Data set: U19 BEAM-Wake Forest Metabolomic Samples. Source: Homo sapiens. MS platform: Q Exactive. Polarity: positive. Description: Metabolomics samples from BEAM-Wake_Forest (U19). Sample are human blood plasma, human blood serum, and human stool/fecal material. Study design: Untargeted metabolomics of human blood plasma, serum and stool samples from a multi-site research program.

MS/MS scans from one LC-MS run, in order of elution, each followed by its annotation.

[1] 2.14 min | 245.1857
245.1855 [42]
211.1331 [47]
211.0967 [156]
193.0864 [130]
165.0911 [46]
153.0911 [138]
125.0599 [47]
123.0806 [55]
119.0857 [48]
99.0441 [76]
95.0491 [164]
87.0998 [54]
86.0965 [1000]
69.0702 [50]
Likely formula C12H24N2O3 ([M+H]+, ion C12H25N2O3+). Class: Carboxylic acids and derivatives. Confidence 0.90.
Peak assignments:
- 69.0702 C5H9+
- 86.0965 C5H12N+
- 95.0491 C6H7O+
- 99.0441 C5H7O2+
- 119.0857 C9H11+
- 123.0806 C8H11O+
- 125.0599 C7H9O2+
- 153.0911 C9H13O2+
- 245.1855 C12H25N2O3+ precursor
Possible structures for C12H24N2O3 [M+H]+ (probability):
- Leucylleucine, CC(C)CC(N)C(=O)NC(CC(C)C)C(=O)O 26%
- H-Leu-Ile-OH, CCC(C)C(NC(=O)C(N)CC(C)C)C(=O)O 8%
- H-Ile-Leu-OH, CCC(C)C(N)C(=O)NC(CC(C)C)C(=O)O 4%
- other 62%

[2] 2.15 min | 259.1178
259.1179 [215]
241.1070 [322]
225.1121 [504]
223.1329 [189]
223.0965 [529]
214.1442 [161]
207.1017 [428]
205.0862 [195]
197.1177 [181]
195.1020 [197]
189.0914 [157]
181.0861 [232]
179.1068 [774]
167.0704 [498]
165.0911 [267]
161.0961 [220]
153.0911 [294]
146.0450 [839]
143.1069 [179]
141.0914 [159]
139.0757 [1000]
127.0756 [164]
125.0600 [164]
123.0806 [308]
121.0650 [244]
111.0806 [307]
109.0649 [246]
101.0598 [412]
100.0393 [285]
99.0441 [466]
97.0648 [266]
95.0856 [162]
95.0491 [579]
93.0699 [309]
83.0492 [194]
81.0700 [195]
The ion is C12H19O6+. Confidence 0.99.
Peak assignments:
- 81.0700 C6H9+
- 83.0492 C5H7O+
- 93.0699 C7H9+
- 95.0491 C6H7O+
- 95.0856 C7H11+
- 97.0648 C6H9O+
- 99.0441 C5H7O2+
- 101.0598 C5H9O2+
- 109.0649 C7H9O+
- 111.0806 C7H11O+
- 121.0650 C8H9O+
- 123.0806 C8H11O+
- 125.0600 C7H9O2+
- 127.0756 C7H11O2+
- 139.0757 C8H11O2+
- 141.0914 C8H13O2+
- 143.1069 C8H15O2+
- 153.0911 C9H13O2+
- 161.0961 C11H13O+
- 165.0911 C10H13O2+
- 167.0704 C9H11O3+
- 179.1068 C11H15O2+
- 181.0861 C10H13O3+
- 195.1020 C11H15O3+
- 197.1177 C11H17O3+
- 205.0862 C12H13O3+
- 223.0965 C12H15O4+
- 241.1070 C12H17O5+
- 259.1179 C12H19O6+ precursor

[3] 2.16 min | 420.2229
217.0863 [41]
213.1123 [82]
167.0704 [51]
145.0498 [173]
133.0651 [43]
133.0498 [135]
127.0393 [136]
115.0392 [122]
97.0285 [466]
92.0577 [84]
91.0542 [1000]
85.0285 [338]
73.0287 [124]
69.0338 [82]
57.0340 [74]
Likely formula C19H30O9 ([M+NH4]+, ion C19H34NO9+). Confidence 0.91.
Peak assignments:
- 57.0340 C3H5O+
- 69.0338 C4H5O+
- 73.0287 C3H5O2+
- 85.0285 C4H5O2+
- 91.0542 C7H7+
- 97.0285 C5H5O2+
- 115.0392 C5H7O3+
- 127.0393 C6H7O3+
- 133.0498 C5H9O4+
- 133.0651 C9H9O+
- 145.0498 C6H9O4+
- 167.0704 C9H11O3+
- 213.1123 C11H17O4+
- 217.0863 C13H13O3+

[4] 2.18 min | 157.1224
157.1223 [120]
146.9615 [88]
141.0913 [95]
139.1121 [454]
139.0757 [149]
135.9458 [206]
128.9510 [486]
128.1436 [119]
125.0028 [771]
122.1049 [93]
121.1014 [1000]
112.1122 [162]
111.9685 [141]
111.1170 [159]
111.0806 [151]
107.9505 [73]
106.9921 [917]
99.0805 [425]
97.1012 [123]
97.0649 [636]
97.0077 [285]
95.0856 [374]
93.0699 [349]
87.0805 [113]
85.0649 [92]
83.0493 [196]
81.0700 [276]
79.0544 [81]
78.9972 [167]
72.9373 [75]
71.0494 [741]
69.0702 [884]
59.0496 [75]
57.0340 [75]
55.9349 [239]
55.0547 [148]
Likely formula C9H16O2 ([M+H]+, ion C9H17O2+). Confidence 0.96.
Peak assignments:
- 55.0547 C4H7+
- 57.0340 C3H5O+
- 59.0496 C3H7O+
- 69.0702 C5H9+
- 71.0494 C4H7O+
- 79.0544 C6H7+
- 81.0700 C6H9+
- 83.0493 C5H7O+
- 85.0649 C5H9O+
- 87.0805 C5H11O+
- 93.0699 C7H9+
- 95.0856 C7H11+
- 97.0649 C6H9O+
- 97.1012 C7H13+
- 99.0805 C6H11O+
- 111.0806 C7H11O+
- 111.1170 C8H15+
- 121.1014 C9H13+
- 139.1121 C9H15O+
- 141.0913 C8H13O2+
- 157.1223 C9H17O2+ precursor
Possible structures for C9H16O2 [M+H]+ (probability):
- Delta-nonalactone, CCCCC1CCCC(=O)O1 20%
- Hept-trans-2-en-1-yl acetate, CCCCC=CCOC(C)=O 4%
- 3-Methyl-4-octanolide, CCCCC1OC(=O)CC1C 4%
- Allyl hexanoate, C=CCOC(=O)CCCCC 3%
- -Nonanolactone, CCCCCC1CCC(=O)O1 3%
- other 66%

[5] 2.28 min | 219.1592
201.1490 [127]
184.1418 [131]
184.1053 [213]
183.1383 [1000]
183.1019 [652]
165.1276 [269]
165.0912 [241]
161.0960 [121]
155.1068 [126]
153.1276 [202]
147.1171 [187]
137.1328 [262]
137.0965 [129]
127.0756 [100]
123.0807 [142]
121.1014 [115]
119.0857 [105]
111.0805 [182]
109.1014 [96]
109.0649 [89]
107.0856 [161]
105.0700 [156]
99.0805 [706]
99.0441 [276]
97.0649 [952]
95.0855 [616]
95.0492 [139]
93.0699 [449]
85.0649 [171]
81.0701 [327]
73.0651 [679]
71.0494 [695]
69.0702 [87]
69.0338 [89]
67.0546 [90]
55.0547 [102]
Likely formula C11H22O4 ([M+H]+, ion C11H23O4+). Confidence 0.95.
Peak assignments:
- 55.0547 C4H7+
- 67.0546 C5H7+
- 69.0338 C4H5O+
- 69.0702 C5H9+
- 71.0494 C4H7O+
- 73.0651 C4H9O+
- 81.0701 C6H9+
- 85.0649 C5H9O+
- 93.0699 C7H9+
- 95.0492 C6H7O+
- 95.0855 C7H11+
- 97.0649 C6H9O+
- 99.0441 C5H7O2+
- 99.0805 C6H11O+
- 105.0700 C8H9+
- 107.0856 C8H11+
- 109.0649 C7H9O+
- 109.1014 C8H13+
- 111.0805 C7H11O+
- 119.0857 C9H11+
- 121.1014 C9H13+
- 123.0807 C8H11O+
- 137.0965 C9H13O+
- 137.1328 C10H17+
- 147.1171 C11H15+
- 153.1276 C10H17O+
- 155.1068 C9H15O2+
- 165.1276 C11H17O+
- 183.1383 C11H19O2+
- 201.1490 C11H21O3+

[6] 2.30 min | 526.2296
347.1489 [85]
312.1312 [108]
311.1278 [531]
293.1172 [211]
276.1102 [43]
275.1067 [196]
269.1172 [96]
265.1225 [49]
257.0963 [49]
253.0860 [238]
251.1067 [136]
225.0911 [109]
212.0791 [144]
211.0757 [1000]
Likely formula C25H32O11 ([M+NH4]+, ion C25H36NO11+). Class: Diarylheptanoids. Confidence 0.94.
Peak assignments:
- 211.0757 C14H11O2+
- 225.0911 C15H13O2+
- 251.1067 C17H15O2+
- 253.0860 C16H13O3+
- 257.0963 C19H13O+
- 265.1225 C18H17O2+
- 269.1172 C17H17O3+
- 275.1067 C19H15O2+
- 347.1489 C19H23O6+

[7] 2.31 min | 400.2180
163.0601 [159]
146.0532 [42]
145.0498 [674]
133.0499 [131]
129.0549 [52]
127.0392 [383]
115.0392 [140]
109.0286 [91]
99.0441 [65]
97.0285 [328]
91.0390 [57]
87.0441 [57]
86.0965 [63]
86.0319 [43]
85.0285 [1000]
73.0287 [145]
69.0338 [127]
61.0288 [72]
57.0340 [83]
Likely formula C16H30O10 ([M+NH4]+, ion C16H34NO10+). Class: Fatty Acyls. Confidence 0.97.
Peak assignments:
- 57.0340 C3H5O+
- 61.0288 C2H5O2+
- 69.0338 C4H5O+
- 73.0287 C3H5O2+
- 85.0285 C4H5O2+
- 87.0441 C4H7O2+
- 91.0390 C3H7O3+
- 97.0285 C5H5O2+
- 99.0441 C5H7O2+
- 109.0286 C6H5O2+
- 115.0392 C5H7O3+
- 127.0392 C6H7O3+
- 129.0549 C6H9O3+
- 133.0499 C5H9O4+
- 145.0498 C6H9O4+
- 163.0601 C6H11O5+
Possible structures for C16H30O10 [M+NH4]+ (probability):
- CC(C)CCOC1OC(COC2OCC(O)C(O)C2O)C(O)C(O)C1O 10%
- CCCCCOC1OC(COC2OCC(O)C(O)C2O)C(O)C(O)C1O (in silico) 8%
- other 82%

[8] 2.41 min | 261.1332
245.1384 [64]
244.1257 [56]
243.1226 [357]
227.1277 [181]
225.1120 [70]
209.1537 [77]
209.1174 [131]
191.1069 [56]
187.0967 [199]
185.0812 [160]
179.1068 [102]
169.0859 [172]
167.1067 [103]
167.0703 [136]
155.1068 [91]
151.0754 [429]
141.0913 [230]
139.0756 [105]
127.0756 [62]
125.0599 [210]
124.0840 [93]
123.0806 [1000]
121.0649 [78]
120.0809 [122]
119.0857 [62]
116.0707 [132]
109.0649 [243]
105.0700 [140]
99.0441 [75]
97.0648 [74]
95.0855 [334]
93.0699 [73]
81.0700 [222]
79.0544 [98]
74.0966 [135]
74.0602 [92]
Formula C12H20O6 ([M+H]+), rings plus double bonds: 3. No structure assigned.
Peak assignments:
- 79.0544 C6H7+
- 81.0700 C6H9+
- 93.0699 C7H9+
- 95.0855 C7H11+
- 97.0648 C6H9O+
- 99.0441 C5H7O2+
- 105.0700 C8H9+
- 109.0649 C7H9O+
- 119.0857 C9H11+
- 121.0649 C8H9O+
- 123.0806 C8H11O+
- 125.0599 C7H9O2+
- 127.0756 C7H11O2+
- 139.0756 C8H11O2+
- 141.0913 C8H13O2+
- 151.0754 C9H11O2+
- 155.1068 C9H15O2+
- 167.0703 C9H11O3+
- 167.1067 C10H15O2+
- 169.0859 C9H13O3+
- 179.1068 C11H15O2+
- 185.0812 C9H13O4+
- 187.0967 C9H15O4+
- 225.1120 C12H17O4+
- 243.1226 C12H19O5+
